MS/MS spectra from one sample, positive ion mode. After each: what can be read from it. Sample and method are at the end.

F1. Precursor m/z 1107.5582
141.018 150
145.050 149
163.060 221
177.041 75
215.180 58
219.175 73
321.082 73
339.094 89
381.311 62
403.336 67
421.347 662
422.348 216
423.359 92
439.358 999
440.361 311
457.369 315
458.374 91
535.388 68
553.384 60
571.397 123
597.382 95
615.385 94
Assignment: [M+H]+ of C53H86O24; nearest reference CC1(C)CC2C3=CCC4C5(C)CCC(OC6OC(C(=O)O)C(O)C(O)C6OC6OC(CO)C(O)C(O)C6O)C(C)(CO)C5CCC4(C)C3(C)CCC2(C)C(OC2OCC(O)C(OC3OC(CO)C(O)C(O)C3O)C2O)C1O, or a close isomer. Retention 242 s.
Fragment ions: m/z 141.018 C6H5O4+; m/z 145.050 C6H9O4+; m/z 163.060 C6H11O5+; m/z 215.180 C16H23+; m/z 219.175 C15H23O+; m/z 321.082 C12H17O10+; m/z 339.094 C12H19O11+; m/z 403.336 C30H43+; m/z 421.347 C30H45O+; m/z 439.358 C30H47O2+; m/z 457.369 C30H49O3+

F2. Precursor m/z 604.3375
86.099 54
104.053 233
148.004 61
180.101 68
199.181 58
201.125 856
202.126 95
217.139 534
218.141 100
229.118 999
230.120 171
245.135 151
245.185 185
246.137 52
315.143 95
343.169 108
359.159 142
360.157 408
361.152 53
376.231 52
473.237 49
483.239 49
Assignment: Likely formula C27H49N5O8S ([M+H]+, ion C27H50N5O8S+). Class: Carboxylic acids and derivatives. Estimated probability 0.96. Retention 245 s.
Fragment ions: m/z 104.053 C4H10NS+; m/z 199.181 C11H23N2O+; m/z 201.125 C9H17N2O3+; m/z 229.118 C10H17N2O4+; m/z 315.143 C15H23O7+; m/z 343.169 C16H27N2O4S+; m/z 359.159 C11H27N4O7S+; m/z 376.231 C22H34NO2S+

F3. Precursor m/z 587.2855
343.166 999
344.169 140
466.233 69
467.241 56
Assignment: Likely formula C33H38N4O6 ([M+H]+, ion C33H39N4O6+). Class: Tetrapyrroles and derivatives. Estimated probability 0.98. Retention 250 s.
Fragment ions: m/z 343.166 C19H23N2O4+; m/z 466.233 C26H32N3O5+
Chance of each structure for C33H38N4O6 [M+H]+: C=CC1=C(C)C(Cc2[nH]c(C=C3N=C(CC4NC(=O)C(C)=C4C=C)C(C)=C3CCC(=O)O)c(CCC(=O)O)c2C)NC1=O (in silico) 13%; other 87%

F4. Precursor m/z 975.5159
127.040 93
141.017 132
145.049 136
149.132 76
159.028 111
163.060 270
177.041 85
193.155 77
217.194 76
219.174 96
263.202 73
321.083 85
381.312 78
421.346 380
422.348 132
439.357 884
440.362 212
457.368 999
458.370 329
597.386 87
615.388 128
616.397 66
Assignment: Likely formula C48H78O20 ([M+H]+, ion C48H79O20+). Estimated probability 0.94. Retention 263 s.
Fragment ions: m/z 145.049 C6H9O4+; m/z 149.132 C11H17+; m/z 159.028 C6H7O5+; m/z 163.060 C6H11O5+; m/z 177.041 C6H9O6+; m/z 263.202 C17H27O2+; m/z 321.083 C12H17O10+; m/z 421.346 C30H45O+; m/z 439.357 C30H47O2+; m/z 457.368 C30H49O3+; m/z 597.386 C29H57O12+; m/z 615.388 C36H55O8+

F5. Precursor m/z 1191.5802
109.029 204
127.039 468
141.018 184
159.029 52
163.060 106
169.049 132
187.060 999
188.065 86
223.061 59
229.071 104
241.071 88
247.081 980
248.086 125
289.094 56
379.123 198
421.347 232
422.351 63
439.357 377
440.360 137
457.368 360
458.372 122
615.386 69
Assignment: Likely formula C57H90O26 ([M+H]+, ion C57H91O26+). Class: Organooxygen compounds. Estimated probability 0.93. Retention 270 s.
Fragment ions: m/z 109.029 C6H5O2+; m/z 127.039 C6H7O3+; m/z 141.018 C6H5O4+; m/z 159.029 C6H7O5+; m/z 163.060 C6H11O5+; m/z 169.049 C8H9O4+; m/z 187.060 C8H11O5+; m/z 223.061 C11H11O5+; m/z 229.071 C10H13O6+; m/z 241.071 C11H13O6+; m/z 247.081 C10H15O7+; m/z 289.094 C12H17O8+; m/z 379.123 C15H23O11+; m/z 421.347 C30H45O+; m/z 439.357 C30H47O2+; m/z 457.368 C30H49O3+

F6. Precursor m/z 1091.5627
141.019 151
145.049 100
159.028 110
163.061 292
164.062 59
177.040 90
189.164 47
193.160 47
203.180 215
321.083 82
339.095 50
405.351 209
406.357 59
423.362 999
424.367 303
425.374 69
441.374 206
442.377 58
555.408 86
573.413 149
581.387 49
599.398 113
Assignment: Likely formula C53H86O23 ([M+H]+, ion C53H87O23+). Estimated probability 0.97. Retention 271 s.
Fragment ions: m/z 141.019 C6H5O4+; m/z 145.049 C6H9O4+; m/z 163.061 C6H11O5+; m/z 177.040 C6H9O6+; m/z 189.164 C14H21+; m/z 193.160 C13H21O+; m/z 203.180 C15H23+; m/z 321.083 C12H17O10+; m/z 405.351 C30H45+; m/z 423.362 C30H47O+; m/z 441.374 C30H49O2+
Chance of each structure for C53H86O23 [M+H]+: CC1(C)CC(OC2OCC(O)C(O)C2O)C2(C)CCC3(C)C(=CCC4C5(C)CCC(OC6OC(C(=O)O)C(O)C(O)C6OC6OC(CO)C(O)C(O)C6OC6OC(CO)C(O)C(O)C6O)C(C)(CO)C5CCC43C)C2C1 (in silico) 9%; CC1(C)CC2C3=CCC4C5(C)CCC(OC6OC(C(=O)O)C(O)C(O)C6OC6OC(CO)C(O)C(O)C6OC6OC(CO)C(O)C(O)C6O)C(C)(CO)C5CCC4(C)C3(C)CCC2(C)CC1OC1OCC(O)C(O)C1O 8%; other 83%

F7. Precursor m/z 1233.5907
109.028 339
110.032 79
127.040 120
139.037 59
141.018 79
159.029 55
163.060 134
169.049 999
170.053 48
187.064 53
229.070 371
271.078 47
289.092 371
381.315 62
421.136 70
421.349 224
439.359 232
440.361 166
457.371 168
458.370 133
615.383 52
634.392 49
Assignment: Ion formula C59H93O27+; adduct and structure open. Class: Organooxygen compounds. Estimated probability 0.97. Retention 293 s.
Fragment ions: m/z 109.028 C6H5O2+; m/z 127.040 C6H7O3+; m/z 141.018 C6H5O4+; m/z 159.029 C6H7O5+; m/z 163.060 C6H11O5+; m/z 169.049 C8H9O4+; m/z 289.092 C12H17O8+; m/z 381.315 C27H41O+; m/z 421.136 C17H25O12+; m/z 421.349 C30H45O+; m/z 439.359 C30H47O2+

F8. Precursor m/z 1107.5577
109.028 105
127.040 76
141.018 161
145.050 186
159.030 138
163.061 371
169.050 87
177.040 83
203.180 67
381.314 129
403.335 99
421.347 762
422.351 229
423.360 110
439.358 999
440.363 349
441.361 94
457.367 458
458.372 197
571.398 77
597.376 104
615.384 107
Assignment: C53H86O24, [M+H]+: OC1C(O)C(C(=O)O)OC(OC2CCC3(C)C(CCC4(C)C3CC=C3C5CC(C)(C)C(O)C(OC6OCC(O)C(OC7OC(CO)C(O)C(O)C7O)C6O)C5(C)CCC34C)C2(C)CO)C1OC1OC(CO)C(O)C(O)C1O or an isomer (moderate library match). (Prenol lipids). Retention 298 s.
Fragment ions: m/z 127.040 C6H7O3+; m/z 141.018 C6H5O4+; m/z 145.050 C6H9O4+; m/z 159.030 C6H7O5+; m/z 163.061 C6H11O5+; m/z 203.180 C15H23+; m/z 381.314 C27H41O+; m/z 421.347 C30H45O+; m/z 439.358 C30H47O2+; m/z 457.367 C30H49O3+

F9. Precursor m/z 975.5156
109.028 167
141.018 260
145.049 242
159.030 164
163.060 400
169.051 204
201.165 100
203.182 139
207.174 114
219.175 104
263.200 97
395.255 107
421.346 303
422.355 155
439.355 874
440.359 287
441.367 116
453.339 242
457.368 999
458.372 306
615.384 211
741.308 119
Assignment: Likely formula C48H78O20 ([M+H]+, ion C48H79O20+). Estimated probability 0.94. Retention 299 s.
Fragment ions: m/z 109.028 C6H5O2+; m/z 141.018 C6H5O4+; m/z 145.049 C6H9O4+; m/z 163.060 C6H11O5+; m/z 169.051 C8H9O4+; m/z 201.165 C15H21+; m/z 207.174 C14H23O+; m/z 219.175 C15H23O+; m/z 421.346 C30H45O+; m/z 422.355 C30H46O+•; m/z 457.368 C30H49O3+

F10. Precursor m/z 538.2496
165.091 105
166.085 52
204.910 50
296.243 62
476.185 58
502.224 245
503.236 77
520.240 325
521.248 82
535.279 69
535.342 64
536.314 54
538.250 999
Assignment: C26H30F2N9O2+ fits the precursor and fragments; [M+H]+ of C26H29F2N9O2. Structure not assigned. Retention 306 s.
Fragment ions: m/z 165.091 C10H13O2+; m/z 502.224 C26H27FN8O2+•; m/z 503.236 C26H27F2N9+•; m/z 520.240 C26H28F2N9O+ (loss of H2O); m/z 521.248 C26H29F2N9O+•; m/z 538.250 precursor

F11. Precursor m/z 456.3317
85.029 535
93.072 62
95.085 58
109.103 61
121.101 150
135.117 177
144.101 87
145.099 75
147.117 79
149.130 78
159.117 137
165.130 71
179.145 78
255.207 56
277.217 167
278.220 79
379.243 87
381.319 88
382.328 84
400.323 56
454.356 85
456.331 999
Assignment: CAR 18:2;O2, C25H45NO6, [M+H]+; acylcarnitine by its class-specific fragments. Retention 327 s.
Fragment ions: m/z 85.029 C4H5O2+; m/z 95.085 C7H11+; m/z 121.101 C9H13+; m/z 135.117 C10H15+; m/z 147.117 C11H15+; m/z 159.117 C12H15+; m/z 277.217 C18H29O2+; m/z 456.331 precursor

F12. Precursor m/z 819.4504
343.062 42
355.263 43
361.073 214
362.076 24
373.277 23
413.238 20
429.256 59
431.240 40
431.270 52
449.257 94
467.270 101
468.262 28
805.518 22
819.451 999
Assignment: Likely formula C42H68O14 ([M+Na]+, ion C42H68NaO14+). Estimated probability 0.93. Retention 330 s.
Fragment ions: m/z 343.062 C21H11O5+; m/z 361.073 C12H18NaO11+; m/z 413.238 C18H37O10+; m/z 431.240 C23H36NaO6+; m/z 819.451 precursor
Chance of each structure for C42H68O14 [M+Na]+: Soyasaponin III, CC1(C)CC(O)C2(C)CCC3(C)C(=CCC4C5(C)CCC(OC6OC(C(=O)O)C(O)C(O)C6OC6OC(CO)C(O)C(O)C6O)C(C)(CO)C5CCC43C)C2C1 44%; CC1(C)CC2C3=CCC4C5(C)CCC(OC6OC(C(=O)O)C(O)C(O)C6OC6OC(CO)C(O)C(O)C6O)C(C)(CO)C5CCC4(C)C3(C)CCC2(C)CC1O 9%; CC1(C)CCC2(C(=O)O)CCC3(C)C(CCC4C5(C)CCCC(C)(OC6OC(C(=O)O)C(O)C(O)C6OC6OC(CO)C(O)C(O)C6O)C5CCC43C)C2(C)C1 7%; CC1(C)CCC2(CO)C(O)CC3(C)C(=CCC4C5(C)CCC(OC6OC(C(=O)O)C(O)C(O)C6OC6OC(CO)C(O)C(O)C6O)C(C)(C)C5CCC43C)C2C1 4%; other 36%

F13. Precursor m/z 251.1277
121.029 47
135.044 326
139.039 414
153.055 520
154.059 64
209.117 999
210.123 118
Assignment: Likely formula C14H18O4 ([M+H]+, ion C14H19O4+). Estimated probability 0.79. Retention 331 s.
Fragment ions: m/z 121.029 C7H5O2+; m/z 135.044 C8H7O2+; m/z 139.039 C7H7O3+; m/z 153.055 C8H9O3+ (loss of C6H10O); m/z 209.117 C12H17O3+ (loss of C2H2O)

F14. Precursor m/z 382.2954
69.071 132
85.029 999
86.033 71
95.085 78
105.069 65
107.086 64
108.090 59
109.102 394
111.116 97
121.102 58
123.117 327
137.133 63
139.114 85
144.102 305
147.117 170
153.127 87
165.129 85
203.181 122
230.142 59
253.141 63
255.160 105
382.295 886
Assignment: Ion formula C22H40NO4+; adduct and structure open. Estimated probability 1.00. Retention 338 s.
Fragment ions: m/z 69.071 C5H9+; m/z 85.029 C4H5O2+; m/z 95.085 C7H11+; m/z 107.086 C8H11+; m/z 109.102 C8H13+; m/z 111.116 C8H15+; m/z 121.102 C9H13+; m/z 123.117 C9H15+; m/z 137.133 C10H17+; m/z 144.102 C7H14NO2+; m/z 147.117 C11H15+; m/z 153.127 C10H17O+; m/z 203.181 C15H23+; m/z 255.160 C14H23O4+; m/z 382.295 precursor

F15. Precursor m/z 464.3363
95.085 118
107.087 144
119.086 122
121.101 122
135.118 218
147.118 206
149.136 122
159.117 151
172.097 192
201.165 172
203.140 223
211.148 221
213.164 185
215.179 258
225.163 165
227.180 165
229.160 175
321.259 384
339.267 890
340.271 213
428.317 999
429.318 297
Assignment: Ala-DCA, CC(NC(=O)CCC(C)C1CCC2C3CCC4CC(O)CCC4(C)C3CC(O)C12C)C(=O)O or a close isomer (C27H45NO5, [M+H]+). Class: Steroids and steroid derivatives. Estimated probability 0.95. Retention 338 s.
Fragment ions: m/z 95.085 C7H11+; m/z 107.087 C8H11+; m/z 119.086 C9H11+; m/z 121.101 C9H13+; m/z 135.118 C10H15+; m/z 147.118 C11H15+; m/z 159.117 C12H15+; m/z 172.097 C8H14NO3+; m/z 211.148 C16H19+; m/z 213.164 C16H21+; m/z 215.179 C16H23+; m/z 227.180 C17H23+; m/z 229.160 C16H21O+; m/z 321.259 C24H33+; m/z 428.317 C27H42NO3+ (loss of 2 H2O)
Chance of each structure for C27H45NO5 [M+H]+: Ala-DCA, CC(NC(=O)CCC(C)C1CCC2C3CCC4CC(O)CCC4(C)C3CC(O)C12C)C(=O)O 16%; CC(CCC(=O)N(C)CC(=O)O)C1CCC2C3C(O)CC4CCCCC4(C)C3CC(O)C12C 4%; CC(CCC(=O)N(C)CC(=O)O)C1CCC2C3CCC4CC(O)CCC4(C)C3CC(O)C12C 3%; other 77%

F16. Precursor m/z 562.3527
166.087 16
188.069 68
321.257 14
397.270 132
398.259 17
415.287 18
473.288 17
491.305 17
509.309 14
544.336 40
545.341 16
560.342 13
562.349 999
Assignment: Phe-DCA, CC(CCC(=O)NC(Cc1ccccc1)C(=O)O)C1CCC2C3CCC4CC(O)CCC4(C)C3CC(O)C12C or a close isomer (C33H49NO5, [M+Na]+). Class: Steroids and steroid derivatives. Estimated probability 0.93. Retention 382 s.
Fragment ions: m/z 166.087 C9H12NO2+; m/z 188.069 C9H11NNaO2+; m/z 397.270 C24H38NaO3+; m/z 398.259 C27H35NaO+•; m/z 415.287 C26H39O4+
Chance of each structure for C33H49NO5 [M+Na]+: Phe-DCA, CC(CCC(=O)NC(Cc1ccccc1)C(=O)O)C1CCC2C3CCC4CC(O)CCC4(C)C3CC(O)C12C 46%; Phenylalanine conjugated chenodeoxycholic acid, CC(CCC(=O)NC(Cc1ccccc1)C(=O)O)C1CCC2C3C(O)CC4CC(O)CCC4(C)C3CCC12C 6%; CC(CCC(=O)NC(Cc1ccccc1)C(=O)O)C1CCC2C3C(O)CC4CCCCC4(C)C3CC(O)C12C (in silico) 4%; other 44%

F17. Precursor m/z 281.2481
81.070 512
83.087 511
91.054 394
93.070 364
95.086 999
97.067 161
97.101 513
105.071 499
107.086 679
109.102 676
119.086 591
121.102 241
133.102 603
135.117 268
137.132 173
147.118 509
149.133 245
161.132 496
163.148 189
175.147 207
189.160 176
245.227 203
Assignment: Ion formula C18H33O2+; adduct and structure open. Class: Fatty Acyls. Estimated probability 1.00. Retention 411 s.
Fragment ions: m/z 81.070 C6H9+; m/z 91.054 C7H7+; m/z 93.070 C7H9+; m/z 95.086 C7H11+; m/z 97.101 C7H13+; m/z 105.071 C8H9+; m/z 107.086 C8H11+; m/z 109.102 C8H13+; m/z 119.086 C9H11+; m/z 133.102 C10H13+; m/z 135.117 C10H15+; m/z 137.132 C10H17+; m/z 147.118 C11H15+; m/z 149.133 C11H17+; m/z 163.148 C12H19+; m/z 245.227 C18H29+ (loss of 2 H2O)

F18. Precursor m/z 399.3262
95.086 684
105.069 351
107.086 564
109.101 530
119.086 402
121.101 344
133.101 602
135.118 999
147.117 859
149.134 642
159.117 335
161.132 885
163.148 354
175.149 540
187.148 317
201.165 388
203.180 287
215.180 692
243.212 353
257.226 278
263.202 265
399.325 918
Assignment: Level 3: related to the [M+H-2H2O]+ ion of 5beta-Cholestane-3alpha,7alpha,26-triol, CC(CO)CCCC(C)C1CCC2C3C(O)CC4CC(O)CCC4(C)C3CCC12C, with +O -H2 (+13.9793 Da). Ion formula C27H43O2+. Likely change: CH2 oxidized to a carbonyl. Retention 416 s.
Fragment ions: m/z 95.086 C7H11+; m/z 107.086 C8H11+; m/z 109.101 C8H13+; m/z 119.086 C9H11+; m/z 121.101 C9H13+; m/z 133.101 C10H13+; m/z 135.118 C10H15+; m/z 147.117 C11H15+; m/z 149.134 C11H17+; m/z 159.117 C12H15+; m/z 161.132 C12H17+; m/z 163.148 C12H19+; m/z 175.149 C13H19+; m/z 187.148 C14H19+; m/z 201.165 C15H21+; m/z 203.180 C15H23+; m/z 215.180 C16H23+; m/z 243.212 C18H27+; m/z 257.226 C19H29+; m/z 263.202 C17H27O2+; m/z 399.325 precursor

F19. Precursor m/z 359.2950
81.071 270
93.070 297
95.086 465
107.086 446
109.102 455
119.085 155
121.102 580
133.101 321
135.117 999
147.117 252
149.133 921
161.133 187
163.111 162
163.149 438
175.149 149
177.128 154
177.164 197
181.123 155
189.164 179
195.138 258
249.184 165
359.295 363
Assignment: Ion formula C24H39O2+; adduct and structure open. Class: Steroids and steroid derivatives. Estimated probability 1.00. Retention 421 s.
Fragment ions: m/z 81.071 C6H9+; m/z 93.070 C7H9+; m/z 95.086 C7H11+; m/z 107.086 C8H11+; m/z 109.102 C8H13+; m/z 121.102 C9H13+; m/z 133.101 C10H13+; m/z 135.117 C10H15+; m/z 147.117 C11H15+; m/z 149.133 C11H17+; m/z 161.133 C12H17+; m/z 163.111 C11H15O+; m/z 163.149 C12H19+; m/z 175.149 C13H19+; m/z 177.128 C12H17O+; m/z 177.164 C13H21+; m/z 181.123 C11H17O2+; m/z 189.164 C14H21+; m/z 195.138 C12H19O2+; m/z 249.184 C16H25O2+; m/z 359.295 precursor

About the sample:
Organism or sample type: Acinonyx jubatus
MS platform: maXis
Material: feces
Extract: 50% methanol
Method: C18 UHPLC, maXis Q-TOF, positive mode
Treatment: beef-only diet
Title: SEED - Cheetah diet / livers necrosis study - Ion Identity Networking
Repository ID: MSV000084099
